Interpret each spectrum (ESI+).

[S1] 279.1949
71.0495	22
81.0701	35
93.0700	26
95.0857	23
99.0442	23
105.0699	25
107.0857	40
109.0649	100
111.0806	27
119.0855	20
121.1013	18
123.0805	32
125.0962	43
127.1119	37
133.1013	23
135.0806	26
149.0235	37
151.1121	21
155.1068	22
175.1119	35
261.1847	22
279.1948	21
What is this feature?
Ion formula C17H27O3+; adduct and structure open. tR 191 s.
Assigned peaks: 71.0495 C4H7O+ | 81.0701 C6H9+ | 93.0700 C7H9+ | 95.0857 C7H11+ | 99.0442 C5H7O2+ | 105.0699 C8H9+ | 107.0857 C8H11+ | 109.0649 C7H9O+ | 111.0806 C7H11O+ | 119.0855 C9H11+ | 127.1119 C8H15O+ | 151.1121 C10H15O+ | 155.1068 C9H15O2+ | 175.1119 C12H15O+ | 261.1847 C17H25O2+ | 279.1948 C17H27O3+ (precursor)

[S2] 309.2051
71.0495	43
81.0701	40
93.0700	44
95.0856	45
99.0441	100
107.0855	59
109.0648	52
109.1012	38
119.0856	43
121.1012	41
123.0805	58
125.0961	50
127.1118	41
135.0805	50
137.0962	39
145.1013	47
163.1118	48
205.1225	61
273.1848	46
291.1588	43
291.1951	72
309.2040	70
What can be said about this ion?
Ion formula C18H29O4+; adduct and structure open. tR 192 s.
Assigned peaks: 71.0495 C4H7O+ | 81.0701 C6H9+ | 93.0700 C7H9+ | 95.0856 C7H11+ | 99.0441 C5H7O2+ | 107.0855 C8H11+ | 109.0648 C7H9O+ | 109.1012 C8H13+ | 119.0856 C9H11+ | 127.1118 C8H15O+ | 137.0962 C9H13O+ | 145.1013 C11H13+ | 163.1118 C11H15O+ | 205.1225 C13H17O2+ | 273.1848 C18H25O2+ | 291.1951 C18H27O3+ | 309.2040 C18H29O4+ (precursor)

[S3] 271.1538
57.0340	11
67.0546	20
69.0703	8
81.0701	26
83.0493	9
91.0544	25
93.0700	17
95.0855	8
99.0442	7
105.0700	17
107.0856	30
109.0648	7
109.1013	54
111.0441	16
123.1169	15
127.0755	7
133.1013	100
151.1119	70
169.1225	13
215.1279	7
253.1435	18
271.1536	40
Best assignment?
Ion formula C14H23O5+; adduct and structure open. tR 192 s.
Assigned peaks: 57.0340 C3H5O+ | 67.0546 C5H7+ | 69.0703 C5H9+ | 81.0701 C6H9+ | 83.0493 C5H7O+ | 91.0544 C7H7+ | 93.0700 C7H9+ | 95.0855 C7H11+ | 99.0442 C5H7O2+ | 105.0700 C8H9+ | 107.0856 C8H11+ | 109.0648 C7H9O+ | 109.1013 C8H13+ | 111.0441 C6H7O2+ | 123.1169 C9H15+ | 127.0755 C7H11O2+ | 151.1119 C10H15O+ | 169.1225 C10H17O2+ | 215.1279 C11H19O4+ | 253.1435 C14H21O4+ | 271.1536 C14H23O5+ (precursor)

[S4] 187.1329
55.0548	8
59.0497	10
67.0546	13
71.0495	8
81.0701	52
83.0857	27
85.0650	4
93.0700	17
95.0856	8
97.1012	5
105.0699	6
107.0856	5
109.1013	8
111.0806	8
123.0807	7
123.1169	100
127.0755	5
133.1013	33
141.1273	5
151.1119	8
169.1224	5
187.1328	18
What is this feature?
C10H19O3+; most likely C10H18O3 as [M+H]+. No structure assigned. tR 193 s.
Assigned peaks: 55.0548 C4H7+ | 59.0497 C3H7O+ | 67.0546 C5H7+ | 71.0495 C4H7O+ | 81.0701 C6H9+ | 83.0857 C6H11+ | 93.0700 C7H9+ | 95.0856 C7H11+ | 97.1012 C7H13+ | 105.0699 C8H9+ | 107.0856 C8H11+ | 109.1013 C8H13+ | 111.0806 C7H11O+ | 123.1169 C9H15+ | 127.0755 C7H11O2+ | 141.1273 C9H17O+ | 151.1119 C10H15O+ | 169.1224 C10H17O2+ | 187.1328 C10H19O3+ (precursor)

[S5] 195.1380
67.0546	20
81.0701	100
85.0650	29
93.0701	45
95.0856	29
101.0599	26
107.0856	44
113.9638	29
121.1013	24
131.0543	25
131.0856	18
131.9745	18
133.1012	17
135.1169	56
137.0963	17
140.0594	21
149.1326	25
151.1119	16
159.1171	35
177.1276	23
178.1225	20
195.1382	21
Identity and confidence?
Ion formula C12H19O2+; adduct and structure open. tR 193 s.
Assigned peaks: 67.0546 C5H7+ | 81.0701 C6H9+ | 85.0650 C5H9O+ | 93.0701 C7H9+ | 95.0856 C7H11+ | 101.0599 C5H9O2+ | 107.0856 C8H11+ | 131.0856 C10H11+ | 135.1169 C10H15+ | 137.0963 C9H13O+ | 149.1326 C11H17+ | 151.1119 C10H15O+ | 159.1171 C12H15+ | 177.1276 C12H17O+ | 195.1382 C12H19O2+ (precursor)

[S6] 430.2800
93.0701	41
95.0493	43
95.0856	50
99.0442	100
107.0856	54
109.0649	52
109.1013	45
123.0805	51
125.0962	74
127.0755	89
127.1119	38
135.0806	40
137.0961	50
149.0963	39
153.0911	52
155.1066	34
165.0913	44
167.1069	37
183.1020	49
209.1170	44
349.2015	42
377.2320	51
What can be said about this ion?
C22H40NO7+; most likely C22H36O7 as [M+NH4]+. No structure assigned. tR 193 s.
Assigned peaks: 93.0701 C7H9+ | 95.0493 C6H7O+ | 95.0856 C7H11+ | 99.0442 C5H7O2+ | 107.0856 C8H11+ | 109.0649 C7H9O+ | 109.1013 C8H13+ | 127.0755 C7H11O2+ | 127.1119 C8H15O+ | 137.0961 C9H13O+ | 153.0911 C9H13O2+ | 155.1066 C9H15O2+ | 165.0913 C10H13O2+ | 167.1069 C10H15O2+ | 183.1020 C10H15O3+ | 209.1170 C12H17O3+ | 349.2015 C20H29O5+ | 377.2320 C22H33O5+

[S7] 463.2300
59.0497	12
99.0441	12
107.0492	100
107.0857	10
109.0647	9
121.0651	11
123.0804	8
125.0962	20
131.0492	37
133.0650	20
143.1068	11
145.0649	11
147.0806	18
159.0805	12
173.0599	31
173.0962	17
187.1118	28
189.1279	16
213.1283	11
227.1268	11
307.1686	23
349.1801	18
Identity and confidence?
[M+H]+ of C25H34O8. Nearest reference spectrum 2-[1,7-bis(4-hydroxyphenyl)heptan-3-yloxy]-6-(hydroxymethyl)oxane-3,4,5-triol, OCC1OC(OC(CCCCc2ccc(O)cc2)CCc2ccc(O)cc2)C(O)C(O)C1O; the fit is partial, so an isomer is as likely. tR 194 s.
Assigned peaks: 107.0492 C7H7O+ | 121.0651 C8H9O+ | 131.0492 C9H7O+ | 133.0650 C9H9O+ | 145.0649 C10H9O+ | 147.0806 C10H11O+ | 159.0805 C11H11O+ | 173.0599 C11H9O2+ | 173.0962 C12H13O+ | 187.1118 C13H15O+ | 189.1279 C13H17O+ | 213.1283 C15H17O+ | 349.1801 C23H25O3+

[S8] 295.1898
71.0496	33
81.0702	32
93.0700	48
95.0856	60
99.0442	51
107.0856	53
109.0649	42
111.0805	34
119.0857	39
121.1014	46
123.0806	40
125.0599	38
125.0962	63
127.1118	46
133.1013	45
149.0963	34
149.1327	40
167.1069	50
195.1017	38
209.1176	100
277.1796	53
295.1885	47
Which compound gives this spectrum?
Ion formula C17H27O4+; adduct and structure open. tR 195 s.
Assigned peaks: 71.0496 C4H7O+ | 81.0702 C6H9+ | 93.0700 C7H9+ | 95.0856 C7H11+ | 99.0442 C5H7O2+ | 107.0856 C8H11+ | 109.0649 C7H9O+ | 111.0805 C7H11O+ | 119.0857 C9H11+ | 125.0599 C7H9O2+ | 127.1118 C8H15O+ | 149.1327 C11H17+ | 167.1069 C10H15O2+ | 195.1017 C11H15O3+ | 209.1176 C12H17O3+ | 277.1796 C17H25O3+ | 295.1885 C17H27O4+ (precursor)

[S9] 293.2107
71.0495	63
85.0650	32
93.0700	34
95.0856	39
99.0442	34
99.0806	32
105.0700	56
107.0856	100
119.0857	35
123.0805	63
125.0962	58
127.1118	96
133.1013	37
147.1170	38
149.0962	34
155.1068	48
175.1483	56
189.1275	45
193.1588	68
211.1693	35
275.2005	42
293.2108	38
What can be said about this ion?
Ion formula C18H29O3+; adduct and structure open. tR 196 s.
Assigned peaks: 71.0495 C4H7O+ | 85.0650 C5H9O+ | 93.0700 C7H9+ | 95.0856 C7H11+ | 99.0442 C5H7O2+ | 99.0806 C6H11O+ | 105.0700 C8H9+ | 107.0856 C8H11+ | 119.0857 C9H11+ | 127.1118 C8H15O+ | 147.1170 C11H15+ | 155.1068 C9H15O2+ | 175.1483 C13H19+ | 189.1275 C13H17O+ | 193.1588 C13H21O+ | 211.1693 C13H23O2+ | 275.2005 C18H27O2+ | 293.2108 C18H29O3+ (precursor)

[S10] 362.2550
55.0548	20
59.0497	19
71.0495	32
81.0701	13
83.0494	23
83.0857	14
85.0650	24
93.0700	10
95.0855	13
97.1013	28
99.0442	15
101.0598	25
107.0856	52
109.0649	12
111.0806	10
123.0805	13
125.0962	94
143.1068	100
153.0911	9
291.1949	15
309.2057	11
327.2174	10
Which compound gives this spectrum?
C18H36NO6+; most likely C18H32O6 as [M+NH4]+. No structure assigned. tR 196 s.
Assigned peaks: 55.0548 C4H7+ | 59.0497 C3H7O+ | 71.0495 C4H7O+ | 81.0701 C6H9+ | 83.0494 C5H7O+ | 83.0857 C6H11+ | 85.0650 C5H9O+ | 93.0700 C7H9+ | 95.0855 C7H11+ | 97.1013 C7H13+ | 99.0442 C5H7O2+ | 101.0598 C5H9O2+ | 107.0856 C8H11+ | 109.0649 C7H9O+ | 111.0806 C7H11O+ | 143.1068 C8H15O2+ | 153.0911 C9H13O2+ | 291.1949 C18H27O3+ | 309.2057 C18H29O4+ | 327.2174 C18H31O5+

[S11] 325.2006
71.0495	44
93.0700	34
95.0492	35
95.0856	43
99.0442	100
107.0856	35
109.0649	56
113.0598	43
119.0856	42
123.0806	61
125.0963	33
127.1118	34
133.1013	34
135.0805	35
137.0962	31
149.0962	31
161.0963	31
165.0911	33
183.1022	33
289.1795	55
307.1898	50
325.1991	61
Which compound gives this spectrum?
Ion formula C18H29O5+; adduct and structure open. tR 196 s.
Assigned peaks: 71.0495 C4H7O+ | 93.0700 C7H9+ | 95.0492 C6H7O+ | 95.0856 C7H11+ | 99.0442 C5H7O2+ | 107.0856 C8H11+ | 109.0649 C7H9O+ | 113.0598 C6H9O2+ | 119.0856 C9H11+ | 127.1118 C8H15O+ | 137.0962 C9H13O+ | 161.0963 C11H13O+ | 165.0911 C10H13O2+ | 183.1022 C10H15O3+ | 289.1795 C18H25O3+ | 307.1898 C18H27O4+ | 325.1991 C18H29O5+ (precursor)

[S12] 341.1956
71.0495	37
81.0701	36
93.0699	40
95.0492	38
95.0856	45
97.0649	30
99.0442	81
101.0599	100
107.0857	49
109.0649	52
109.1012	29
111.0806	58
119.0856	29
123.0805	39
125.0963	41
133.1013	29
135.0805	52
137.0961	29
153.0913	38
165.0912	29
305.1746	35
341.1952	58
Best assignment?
Ion formula C18H29O6+; adduct and structure open. tR 198 s.
Assigned peaks: 71.0495 C4H7O+ | 81.0701 C6H9+ | 93.0699 C7H9+ | 95.0492 C6H7O+ | 95.0856 C7H11+ | 97.0649 C6H9O+ | 99.0442 C5H7O2+ | 101.0599 C5H9O2+ | 107.0857 C8H11+ | 109.0649 C7H9O+ | 109.1012 C8H13+ | 111.0806 C7H11O+ | 119.0856 C9H11+ | 137.0961 C9H13O+ | 153.0913 C9H13O2+ | 165.0912 C10H13O2+ | 305.1746 C18H25O4+ | 341.1952 C18H29O6+ (precursor)

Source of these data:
Species: Homo sapiens
Mass spectrometer: Q Exactive
Sample: extract: ethanol-water (9:1); clinical group: healthy; material: arm skin; method: C18 positive ESI, Q Exactive
Title: Amerindians UrbanizationGradient
Accession: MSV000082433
